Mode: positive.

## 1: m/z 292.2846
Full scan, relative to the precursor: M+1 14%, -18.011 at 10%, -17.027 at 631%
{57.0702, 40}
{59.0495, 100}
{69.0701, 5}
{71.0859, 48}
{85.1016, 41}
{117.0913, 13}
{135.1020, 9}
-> C16H38NO3+; most likely C16H34O3 as [M+NH4]+. No structure assigned. Estimated probability 0.95. Retention time: 5.1 min. CE 35.
Peaks:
  135.1020 C6H15O3+
  117.0913 C6H13O2+
  85.1016 C6H13+
  71.0859 C5H11+
  69.0701 C5H9+
  59.0495 C3H7O+
  57.0702 C4H9+

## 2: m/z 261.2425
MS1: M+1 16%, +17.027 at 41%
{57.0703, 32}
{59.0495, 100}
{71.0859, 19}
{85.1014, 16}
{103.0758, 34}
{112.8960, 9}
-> C15H33O3+; most likely C15H32O3 as [M+H]+. No structure assigned. Estimated probability 0.97. Retention time: 5.0 min. CE 35.
Peaks:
  103.0758 C5H11O2+
  85.1014 C6H13+
  71.0859 C5H11+
  59.0495 C3H7O+
  57.0703 C4H9+
Structure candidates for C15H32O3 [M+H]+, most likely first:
  1-[2-(2-methoxyethoxy)ethoxy]decane, CCCCCCCCCCOCCOCCOC, p=0.45
  something else, p=0.55

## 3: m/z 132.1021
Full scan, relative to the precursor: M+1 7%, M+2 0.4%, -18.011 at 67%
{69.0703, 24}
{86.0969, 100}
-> The ion is C6H14NO2+. Possibly formed in the source. Estimated probability 1.00. Retention time: 5.0 min. CE 35.
Peaks:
  86.0969 C5H12N+
  69.0703 C5H9+

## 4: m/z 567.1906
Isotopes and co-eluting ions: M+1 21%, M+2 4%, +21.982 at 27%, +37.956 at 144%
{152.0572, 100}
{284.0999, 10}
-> C20H27N10O10+; most likely C10H13N5O5 as [2M+H]+. No structure assigned. Another ion of the same compound would help confirm this. Estimated probability 0.91. Retention time: 5.1 min. CE 35.
Peaks:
  152.0572 C5H6N5O+

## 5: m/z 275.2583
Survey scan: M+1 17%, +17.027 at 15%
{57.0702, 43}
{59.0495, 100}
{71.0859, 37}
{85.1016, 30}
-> C16H35O3+; most likely C16H34O3 as [M+H]+. No structure assigned. Estimated probability 0.99. Retention time: 5.0 min. CE 35.
Peaks:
  85.1016 C6H13+
  71.0859 C5H11+
  59.0495 C3H7O+
  57.0702 C4H9+
Structure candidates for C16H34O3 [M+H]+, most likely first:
  1-(1-decoxypropan-2-yloxy)propan-2-ol, CCCCCCCCCCOCC(C)OCC(C)O, p=0.11
  CC(C)CCCC(C)CCOCC(C)OCC(C)O (in silico), p=0.08
  something else, p=0.81

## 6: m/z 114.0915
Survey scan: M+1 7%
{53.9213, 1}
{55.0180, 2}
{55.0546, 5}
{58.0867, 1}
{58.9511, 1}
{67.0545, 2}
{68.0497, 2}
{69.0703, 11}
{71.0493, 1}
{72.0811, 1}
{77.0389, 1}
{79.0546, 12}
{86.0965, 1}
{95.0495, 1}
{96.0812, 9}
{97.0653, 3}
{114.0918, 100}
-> The ion is C6H12NO+. Estimated probability 1.00. Retention time: 5.0 min. CE 35.
Peaks:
  114.0918 C6H12NO+ precursor
  97.0653 C6H9O+
  96.0812 C6H10N+
  86.0965 C5H12N+
  79.0546 C6H7+
  72.0811 C4H10N+
  71.0493 C4H7O+
  69.0703 C5H9+
  68.0497 C4H6N+
  67.0545 C5H7+
  55.0546 C4H7+
  55.0180 C3H3O+

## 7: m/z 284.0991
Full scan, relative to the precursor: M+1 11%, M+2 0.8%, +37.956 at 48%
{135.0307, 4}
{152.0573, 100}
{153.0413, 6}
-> C10H14N5O5+; most likely C10H13N5O5 as [M+H]+. No structure assigned. Estimated probability 1.00. Retention time: 5.0 min. CE 35.
Peaks:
  153.0413 C5H5N4O2+
  152.0573 C5H6N5O+
  135.0307 C5H3N4O+
Structure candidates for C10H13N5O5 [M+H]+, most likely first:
  Guanosine, Nc1nc2c(ncn2C2OC(CO)C(O)C2O)c(=O)[nH]1, p=0.43
  something else, p=0.57

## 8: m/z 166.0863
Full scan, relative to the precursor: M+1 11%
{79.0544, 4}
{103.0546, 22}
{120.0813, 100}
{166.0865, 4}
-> C9H11NO2, seen as [M+H]+. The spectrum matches Phenylalanine, NC(Cc1ccccc1)C(=O)O (MSI level 2). Retention time: 5.0 min. CE 35.
Peaks:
  166.0865 C9H12NO2+ precursor
  120.0813 C8H10N+ phenylalanine immonium
  103.0546 C8H7+
  79.0544 C6H7+ (*c1ccccc1)

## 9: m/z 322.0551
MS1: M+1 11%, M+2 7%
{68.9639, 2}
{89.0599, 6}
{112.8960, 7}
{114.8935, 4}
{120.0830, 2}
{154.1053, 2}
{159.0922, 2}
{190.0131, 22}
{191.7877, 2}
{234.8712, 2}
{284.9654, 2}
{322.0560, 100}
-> C10H13KN5O5+; most likely C10H13N5O5 as [M+K]+. No structure assigned. Another ion of the same compound would help confirm this. Estimated probability 0.91. Retention time: 5.1 min. CE 35.
Peaks:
  322.0560 C10H13KN5O5+ precursor
  190.0131 C5H5KN5O+
  89.0599 C4H9O2+

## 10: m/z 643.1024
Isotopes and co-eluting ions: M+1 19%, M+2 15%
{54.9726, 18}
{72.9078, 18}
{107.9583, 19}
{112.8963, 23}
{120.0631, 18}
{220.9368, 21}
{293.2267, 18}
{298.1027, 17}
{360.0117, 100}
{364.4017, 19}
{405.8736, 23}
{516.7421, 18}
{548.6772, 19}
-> No annotation. Retention time: 5.1 min. CE 35.

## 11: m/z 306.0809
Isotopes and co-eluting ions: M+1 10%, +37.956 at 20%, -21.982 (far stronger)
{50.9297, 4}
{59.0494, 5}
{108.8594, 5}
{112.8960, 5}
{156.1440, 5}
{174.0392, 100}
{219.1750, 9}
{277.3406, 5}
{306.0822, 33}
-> C10H13N5NaO5+; most likely C10H13N5O5 as [M+Na]+. No structure assigned. Another ion of the same compound would help confirm this. Estimated probability 0.91. Retention time: 5.1 min. CE 35.
Peaks:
  306.0822 C10H13N5NaO5+ precursor
  174.0392 C5H5N5NaO+
  59.0494 C3H7O+

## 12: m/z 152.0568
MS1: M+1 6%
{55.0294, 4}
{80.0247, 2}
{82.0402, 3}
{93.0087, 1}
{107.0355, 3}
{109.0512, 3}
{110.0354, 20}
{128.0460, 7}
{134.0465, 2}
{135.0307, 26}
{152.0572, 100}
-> Putatively guanine (C5H5N5O, [M+H]+): Nc1nc2nc[nH]c2c(=O)[nH]1 Possibly an in-source product of scan 7. Retention time: 5.0 min. CE 35.
Peaks:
  152.0572 C5H6N5O+ precursor
  135.0307 C5H3N4O+
  134.0465 C5H4N5+
  110.0354 C4H4N3O+
  109.0512 C4H5N4+

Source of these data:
Organism or sample type: Vibrio cholerae
MS platform: Thermo Fusion Orbitrap
Sample: method: hilic pos; strain: N16961 background; material: bacterial cells
Data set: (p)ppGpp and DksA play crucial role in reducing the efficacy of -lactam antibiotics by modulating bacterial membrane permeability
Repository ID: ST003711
